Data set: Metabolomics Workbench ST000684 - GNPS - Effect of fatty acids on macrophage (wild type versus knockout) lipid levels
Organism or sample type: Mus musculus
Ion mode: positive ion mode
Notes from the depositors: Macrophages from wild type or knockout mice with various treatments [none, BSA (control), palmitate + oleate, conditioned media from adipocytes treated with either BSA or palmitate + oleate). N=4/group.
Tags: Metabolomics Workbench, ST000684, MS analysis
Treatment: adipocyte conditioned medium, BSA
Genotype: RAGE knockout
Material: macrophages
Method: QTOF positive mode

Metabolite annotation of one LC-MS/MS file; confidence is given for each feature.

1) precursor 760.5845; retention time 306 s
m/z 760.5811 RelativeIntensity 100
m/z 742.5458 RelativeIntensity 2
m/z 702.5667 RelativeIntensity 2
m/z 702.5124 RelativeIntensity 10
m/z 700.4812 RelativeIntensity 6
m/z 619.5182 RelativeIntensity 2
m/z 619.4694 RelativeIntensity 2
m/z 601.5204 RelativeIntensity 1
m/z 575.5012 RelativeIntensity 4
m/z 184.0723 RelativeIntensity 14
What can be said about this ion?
Level 3: PC 34:1 | C42H82NO8P | [M+H]+.

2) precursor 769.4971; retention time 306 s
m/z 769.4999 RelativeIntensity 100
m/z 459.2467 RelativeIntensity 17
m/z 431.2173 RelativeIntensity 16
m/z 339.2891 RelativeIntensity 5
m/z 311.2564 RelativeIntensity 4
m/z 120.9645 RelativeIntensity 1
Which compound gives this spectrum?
C40H75NaO10P+; most likely C40H75O10P as [M+Na]+. No structure assigned. Class: Glycerophospholipids.

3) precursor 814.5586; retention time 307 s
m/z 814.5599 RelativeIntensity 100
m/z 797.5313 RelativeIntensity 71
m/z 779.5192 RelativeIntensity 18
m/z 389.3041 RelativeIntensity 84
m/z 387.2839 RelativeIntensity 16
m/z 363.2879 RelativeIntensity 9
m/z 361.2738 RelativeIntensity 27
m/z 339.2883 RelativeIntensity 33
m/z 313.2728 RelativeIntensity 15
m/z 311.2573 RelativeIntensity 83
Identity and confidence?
C44H81NO10P+; most likely C44H77O10P as [M+NH4]+. No structure assigned.

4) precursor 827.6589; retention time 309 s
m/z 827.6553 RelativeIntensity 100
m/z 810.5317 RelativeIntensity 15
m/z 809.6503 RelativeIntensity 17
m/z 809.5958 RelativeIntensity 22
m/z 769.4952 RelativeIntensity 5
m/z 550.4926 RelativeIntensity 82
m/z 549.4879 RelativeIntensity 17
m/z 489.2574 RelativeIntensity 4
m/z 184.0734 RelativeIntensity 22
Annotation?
Unknown.

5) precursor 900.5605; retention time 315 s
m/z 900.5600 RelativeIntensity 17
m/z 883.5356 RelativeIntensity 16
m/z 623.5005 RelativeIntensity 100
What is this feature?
Fragments are those of a phosphatidylinositol. Mass fits PI 38:6, C47H79O13P, as [M+NH4]+.

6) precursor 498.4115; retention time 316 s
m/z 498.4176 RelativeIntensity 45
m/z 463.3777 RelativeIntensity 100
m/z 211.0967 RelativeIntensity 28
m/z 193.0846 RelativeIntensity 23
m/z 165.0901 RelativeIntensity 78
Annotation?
C29H56NO5+; most likely C29H52O5 as [M+NH4]+. No structure assigned.

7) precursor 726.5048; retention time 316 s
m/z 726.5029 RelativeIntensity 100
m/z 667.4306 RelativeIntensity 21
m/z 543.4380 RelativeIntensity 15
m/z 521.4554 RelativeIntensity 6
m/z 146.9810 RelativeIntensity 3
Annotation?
Lipid PC 30:1 (C38H74NO8P, [M+Na]+); chains and positions are not fixed.

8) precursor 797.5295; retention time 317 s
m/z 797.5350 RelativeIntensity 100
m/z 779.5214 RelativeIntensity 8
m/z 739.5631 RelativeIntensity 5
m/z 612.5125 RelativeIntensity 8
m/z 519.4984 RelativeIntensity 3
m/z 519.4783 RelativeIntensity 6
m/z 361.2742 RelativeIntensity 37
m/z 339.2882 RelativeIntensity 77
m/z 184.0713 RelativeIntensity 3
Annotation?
Best ion formula, uncertain: C44H78O10P+.

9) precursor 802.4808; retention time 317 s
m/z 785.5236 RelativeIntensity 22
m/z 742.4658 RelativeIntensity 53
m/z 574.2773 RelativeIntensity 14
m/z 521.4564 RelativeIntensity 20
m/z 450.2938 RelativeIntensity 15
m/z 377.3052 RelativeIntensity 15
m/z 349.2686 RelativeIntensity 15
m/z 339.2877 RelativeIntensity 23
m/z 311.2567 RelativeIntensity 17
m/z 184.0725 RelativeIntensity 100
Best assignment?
No confident match or formula.

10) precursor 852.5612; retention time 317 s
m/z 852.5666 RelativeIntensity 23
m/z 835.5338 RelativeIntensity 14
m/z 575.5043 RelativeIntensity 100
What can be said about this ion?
C43H83NO13P+; most likely C43H79O13P as [M+NH4]+. No structure assigned. Class: Glycerophospholipids.

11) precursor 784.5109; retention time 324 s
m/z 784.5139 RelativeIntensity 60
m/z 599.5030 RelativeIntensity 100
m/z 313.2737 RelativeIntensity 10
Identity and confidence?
Ion formula C42H75NO10P+; adduct and structure open.

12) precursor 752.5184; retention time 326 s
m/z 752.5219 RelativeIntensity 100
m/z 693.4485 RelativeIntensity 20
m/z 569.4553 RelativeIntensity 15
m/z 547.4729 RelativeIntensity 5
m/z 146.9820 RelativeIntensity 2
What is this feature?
C40H76NNaO8P+; most likely C40H76NO8P as [M+Na]+. No structure assigned.

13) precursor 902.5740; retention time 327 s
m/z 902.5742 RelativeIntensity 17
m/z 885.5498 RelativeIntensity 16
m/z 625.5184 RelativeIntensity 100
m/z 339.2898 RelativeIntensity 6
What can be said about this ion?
C47H85NO13P+; most likely C47H81O13P as [M+NH4]+. No structure assigned. Class: Glycerophospholipids.

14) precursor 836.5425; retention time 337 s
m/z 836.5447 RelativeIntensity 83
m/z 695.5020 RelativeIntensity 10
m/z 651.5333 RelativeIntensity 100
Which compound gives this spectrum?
Lipid: PS 40:6 (C46H78NO10P, [M+H]+).

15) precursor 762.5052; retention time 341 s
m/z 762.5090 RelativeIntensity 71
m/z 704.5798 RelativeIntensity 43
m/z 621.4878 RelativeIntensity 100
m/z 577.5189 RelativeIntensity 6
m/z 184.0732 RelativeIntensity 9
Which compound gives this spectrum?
Ion formula C43H73NO8P+; adduct and structure open.

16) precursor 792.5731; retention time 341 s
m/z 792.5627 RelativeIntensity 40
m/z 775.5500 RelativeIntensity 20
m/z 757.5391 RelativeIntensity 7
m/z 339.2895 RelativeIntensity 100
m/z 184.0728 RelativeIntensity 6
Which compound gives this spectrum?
C42H83NO10P+; most likely C42H79O10P as [M+NH4]+. No structure assigned.

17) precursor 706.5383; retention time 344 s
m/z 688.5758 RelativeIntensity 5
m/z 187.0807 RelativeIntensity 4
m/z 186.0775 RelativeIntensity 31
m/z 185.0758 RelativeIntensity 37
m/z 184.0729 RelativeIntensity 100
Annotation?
[M+H]+ of PC 30:0, C38H76NO8P (rule-based lipid annotation).

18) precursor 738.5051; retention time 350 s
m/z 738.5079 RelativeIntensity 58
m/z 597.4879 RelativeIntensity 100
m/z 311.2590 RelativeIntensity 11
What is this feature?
Ion formula C41H73NO8P+; adduct and structure open. Class: Glycerophospholipids.

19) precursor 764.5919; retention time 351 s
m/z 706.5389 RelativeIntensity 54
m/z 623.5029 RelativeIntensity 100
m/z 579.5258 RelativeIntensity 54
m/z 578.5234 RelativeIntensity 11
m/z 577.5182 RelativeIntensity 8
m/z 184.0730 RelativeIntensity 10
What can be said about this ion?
No confident match or formula.

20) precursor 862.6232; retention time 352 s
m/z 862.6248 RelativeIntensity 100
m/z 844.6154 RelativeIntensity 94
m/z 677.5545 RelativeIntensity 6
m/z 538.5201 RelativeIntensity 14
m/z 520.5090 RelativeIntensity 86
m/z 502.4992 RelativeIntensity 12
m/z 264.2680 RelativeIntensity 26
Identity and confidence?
[M+H]+ of Hex2Cer 18:1;O2/16:0, C46H87NO13; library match, given at the level the spectrum supports.

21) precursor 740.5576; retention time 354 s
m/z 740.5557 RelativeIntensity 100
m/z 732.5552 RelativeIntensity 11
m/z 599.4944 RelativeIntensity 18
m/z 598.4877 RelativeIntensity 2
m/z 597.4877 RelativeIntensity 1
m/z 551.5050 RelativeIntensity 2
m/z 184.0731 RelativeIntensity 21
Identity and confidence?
Level 3: PC O-34:4 | C42H78NO7P | [M+H]+.

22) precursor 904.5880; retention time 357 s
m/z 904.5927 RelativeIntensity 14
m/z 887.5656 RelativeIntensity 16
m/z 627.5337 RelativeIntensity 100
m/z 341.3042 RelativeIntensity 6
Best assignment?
C47H87NO13P+; most likely C47H83O13P as [M+NH4]+. No structure assigned. Class: Glycerophospholipids.

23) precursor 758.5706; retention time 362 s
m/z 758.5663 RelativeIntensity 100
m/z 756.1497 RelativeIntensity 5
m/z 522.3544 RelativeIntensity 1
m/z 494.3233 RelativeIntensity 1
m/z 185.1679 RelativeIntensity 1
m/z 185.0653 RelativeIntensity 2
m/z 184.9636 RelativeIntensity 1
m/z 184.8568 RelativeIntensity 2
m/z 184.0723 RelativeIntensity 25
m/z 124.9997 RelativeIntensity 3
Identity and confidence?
Level 3: PC 34:2 | C42H80NO8P | [M+H]+.

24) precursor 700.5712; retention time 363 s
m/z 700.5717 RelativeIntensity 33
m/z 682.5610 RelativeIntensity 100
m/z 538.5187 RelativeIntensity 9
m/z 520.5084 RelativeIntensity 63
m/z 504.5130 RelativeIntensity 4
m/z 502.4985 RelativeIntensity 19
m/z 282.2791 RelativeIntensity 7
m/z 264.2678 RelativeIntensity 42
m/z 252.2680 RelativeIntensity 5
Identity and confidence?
Fragments are those of a hexosylceramide. Mass fits HexCer 18:1;O2/16:0, C40H77NO8, as [M+H]+.

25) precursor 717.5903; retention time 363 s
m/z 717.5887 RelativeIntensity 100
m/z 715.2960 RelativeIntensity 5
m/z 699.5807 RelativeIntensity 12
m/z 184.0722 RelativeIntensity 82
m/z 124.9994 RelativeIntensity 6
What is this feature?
Level 3: SM 35:1;O2 | C40H81N2O6P | [M+H]+.

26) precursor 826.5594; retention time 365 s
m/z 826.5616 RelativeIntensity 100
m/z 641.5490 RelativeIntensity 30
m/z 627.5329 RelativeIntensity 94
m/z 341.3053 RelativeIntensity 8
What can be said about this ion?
[M+H]+ of PS 39:4, C45H80NO10P (rule-based lipid annotation).

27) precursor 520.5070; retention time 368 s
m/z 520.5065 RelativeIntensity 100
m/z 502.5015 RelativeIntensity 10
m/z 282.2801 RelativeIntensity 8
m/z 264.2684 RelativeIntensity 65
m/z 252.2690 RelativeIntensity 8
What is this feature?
Ion formula C34H66NO2+; adduct and structure open. Class: Sphingolipids.

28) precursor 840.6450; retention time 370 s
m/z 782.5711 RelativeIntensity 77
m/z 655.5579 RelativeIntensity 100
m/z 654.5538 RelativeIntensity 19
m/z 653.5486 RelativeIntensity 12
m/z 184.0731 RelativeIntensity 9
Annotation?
Unassigned.

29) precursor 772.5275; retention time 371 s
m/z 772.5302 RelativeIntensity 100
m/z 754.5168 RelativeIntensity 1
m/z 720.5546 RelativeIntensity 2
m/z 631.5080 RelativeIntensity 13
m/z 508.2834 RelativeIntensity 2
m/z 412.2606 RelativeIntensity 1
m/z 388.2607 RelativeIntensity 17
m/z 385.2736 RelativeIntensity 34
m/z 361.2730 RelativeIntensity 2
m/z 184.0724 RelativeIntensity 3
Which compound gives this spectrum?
Ion formula C45H75NO7P+; adduct and structure open. Class: Glycerophospholipids.

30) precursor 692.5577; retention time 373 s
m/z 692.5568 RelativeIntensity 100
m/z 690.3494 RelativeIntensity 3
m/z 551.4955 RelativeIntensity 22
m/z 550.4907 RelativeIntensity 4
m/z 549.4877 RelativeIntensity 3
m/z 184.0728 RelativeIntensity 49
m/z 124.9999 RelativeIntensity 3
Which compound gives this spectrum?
Level 3: PC O-30:0 | C38H78NO7P | [M+H]+. Only the total of carbons and double bonds is known.

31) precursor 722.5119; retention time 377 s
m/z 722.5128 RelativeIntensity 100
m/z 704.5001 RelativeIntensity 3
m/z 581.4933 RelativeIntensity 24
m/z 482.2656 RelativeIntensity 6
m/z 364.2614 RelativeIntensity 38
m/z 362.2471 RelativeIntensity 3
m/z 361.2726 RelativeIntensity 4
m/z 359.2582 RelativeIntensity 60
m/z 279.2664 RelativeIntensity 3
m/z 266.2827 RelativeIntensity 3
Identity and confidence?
C41H73NO7P+; most likely C41H72NO7P as [M+H]+. No structure assigned.

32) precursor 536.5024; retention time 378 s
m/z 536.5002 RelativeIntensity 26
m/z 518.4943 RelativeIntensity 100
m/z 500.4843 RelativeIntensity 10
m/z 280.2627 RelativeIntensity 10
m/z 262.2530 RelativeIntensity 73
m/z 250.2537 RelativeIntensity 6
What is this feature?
C34H66NO3+; most likely C34H65NO3 as [M+H]+. No structure assigned.

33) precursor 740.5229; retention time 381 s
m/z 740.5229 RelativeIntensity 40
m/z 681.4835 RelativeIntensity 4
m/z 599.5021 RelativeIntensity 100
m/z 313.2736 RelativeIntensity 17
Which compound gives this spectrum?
phosphatidylethanolamine; PE 36:4; C41H74NO8P; [M+H]+.

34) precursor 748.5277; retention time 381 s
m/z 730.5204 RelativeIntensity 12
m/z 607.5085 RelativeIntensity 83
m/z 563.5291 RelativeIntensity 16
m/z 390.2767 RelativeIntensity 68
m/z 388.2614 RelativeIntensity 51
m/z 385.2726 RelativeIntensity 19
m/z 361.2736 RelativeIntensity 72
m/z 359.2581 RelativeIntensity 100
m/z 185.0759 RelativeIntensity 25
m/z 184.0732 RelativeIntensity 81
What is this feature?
Ion formula C43H75NO7P+; adduct and structure open.

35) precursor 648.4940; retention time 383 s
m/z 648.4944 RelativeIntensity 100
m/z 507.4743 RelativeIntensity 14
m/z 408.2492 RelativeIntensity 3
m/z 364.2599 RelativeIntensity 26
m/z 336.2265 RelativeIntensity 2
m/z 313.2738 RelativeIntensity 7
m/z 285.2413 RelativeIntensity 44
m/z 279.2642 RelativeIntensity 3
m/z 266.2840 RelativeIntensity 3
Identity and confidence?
C35H71NO7P+; most likely C35H70NO7P as [M+H]+. No structure assigned.

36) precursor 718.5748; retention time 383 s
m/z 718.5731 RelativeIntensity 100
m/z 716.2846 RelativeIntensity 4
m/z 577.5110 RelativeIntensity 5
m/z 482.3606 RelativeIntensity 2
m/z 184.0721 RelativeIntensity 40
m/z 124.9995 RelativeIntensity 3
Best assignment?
ether phosphatidylcholine; PC O-32:1; C40H80NO7P; [M+H]+. Only the total of carbons and double bonds is known.

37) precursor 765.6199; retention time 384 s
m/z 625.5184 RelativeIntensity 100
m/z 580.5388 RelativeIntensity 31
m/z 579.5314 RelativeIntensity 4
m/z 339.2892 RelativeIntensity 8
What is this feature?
Unassigned.

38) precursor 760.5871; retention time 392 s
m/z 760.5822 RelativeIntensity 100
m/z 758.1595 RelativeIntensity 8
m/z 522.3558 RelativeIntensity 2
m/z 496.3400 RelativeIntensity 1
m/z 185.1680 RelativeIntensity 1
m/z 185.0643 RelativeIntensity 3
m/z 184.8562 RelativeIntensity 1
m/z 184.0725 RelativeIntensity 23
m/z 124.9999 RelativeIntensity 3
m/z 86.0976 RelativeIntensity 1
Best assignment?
Fragments are those of a phosphatidylcholine. Mass fits PC 34:1, C42H82NO8P, as [M+H]+.
